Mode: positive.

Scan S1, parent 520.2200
# short, 0-5%
517.3206
# medium, 5-20%
105.0334 [C7H5O+], 150.0630, 184.0735, 193.0870 [C11H13O3+], 337.1283 [C17H21O7+]
# tall, 20-100%
149.0600 [C9H9O2+]
ID: Ion C26H34NO10+, likely [M+NH4]+ of C26H30O10; structure open. Class: Benzene and substituted derivatives. Confidence 0.96. RT = 371 s.
Chance of each structure for C26H30O10 [M+NH4]+: O=C(CCC(=O)OCCOCCOC(=O)c1ccccc1)OCCOCCOC(=O)c1ccccc1 (in silico): 0.23; not listed: 0.77

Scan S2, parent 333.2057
# short, 0-5%
333.2042 [precursor], 247.0863
# medium, 5-20%
150.0630
# tall, 20-100%
149.0600 [C9H9O2+], 105.0333 [C7H5O+]
ID: Ion formula C18H30NaO4+; adduct and structure open. Another ion of the same compound would help confirm this. Confidence 0.97. RT = 378 s

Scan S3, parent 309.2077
# short, 0-5%
149.0625, 95.0851, 166.0921, 119.0833
# medium, 5-20%
123.0454 [C7H7O2+], 151.1112 [C10H15O+], 194.1263, 263.2014 [C17H27O2+ (loss of CH2O2)], 107.0863 [C8H11+], 105.0333 [C7H5O+], 291.1985 [C18H27O3+ (loss of H2O)]
# tall, 20-100%
165.0912 [C10H13O2+], 193.1234 [C12H17O2+], 179.1057 [C11H15O2+]
ID: Ion formula C18H29O4+; adduct and structure open. Confidence 1.00. RT = 386 s

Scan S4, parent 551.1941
# short, 0-5%
163.0759
# medium, 5-20%
150.0638, 105.0334 [C7H5O+], 193.0875 [C11H13O3+]
# tall, 20-100%
149.0603 [C9H9O2+]
ID: Ion formula C30H31O10+; adduct and structure open. Class: Benzene and substituted derivatives. Confidence 0.99. RT = 401 s

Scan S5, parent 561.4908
# short, 0-5%
544.4835, 123.1171 [C9H15+], 133.1005 [C10H13+], 406.3811, 135.1160 [C10H15+], 445.3734 [C29H49O3+], 149.1324 [C11H17+], 163.0775 [C10H11O2+], 125.0967 [C8H13O+]
# medium, 5-20%
543.4807 [C36H63O3+ (loss of H2O)], 559.3831, 405.3767 [C27H49O2+], 463.3816 [C29H51O4+ (loss of C7H14)], 307.2668 [C20H35O2+], 419.3892 [C28H51O2+], 321.2790 [C21H37O2+], 293.2487 [C19H33O2+], 109.1012 [C8H13+], 449.3649 [C28H49O4+], 477.3952 [C30H53O4+ (loss of C6H12)], 391.3585 [C26H47O2+]
# tall, 20-100%
561.4923 [precursor]
ID: Ion formula C36H65O4+; adduct and structure open. Class: Fatty Acyls. Confidence 0.99. RT = 403 s

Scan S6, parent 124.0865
# short, 0-5%
122.0831, 80.0512 [C5H6N+ (loss of CH4N2)]
# medium, 5-20%
83.0592 [C4H7N2+ (loss of C2H3N)], 107.0589 [C6H7N2+ (loss of NH3)], 108.0649, 122.0954
# tall, 20-100%
124.0864
ID: Ion formula C6H10N3+; adduct and structure open. Confidence 1.00. RT = 731 s

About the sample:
Species: Homo sapiens
Acquired on: maXis
Preparation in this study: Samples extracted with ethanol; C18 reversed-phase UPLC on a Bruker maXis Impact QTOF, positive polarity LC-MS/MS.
Method: C18 RP-UPLC maXis Impact positive mode
Material: skin swab
Clinical group: healthy late preterm infant
Repository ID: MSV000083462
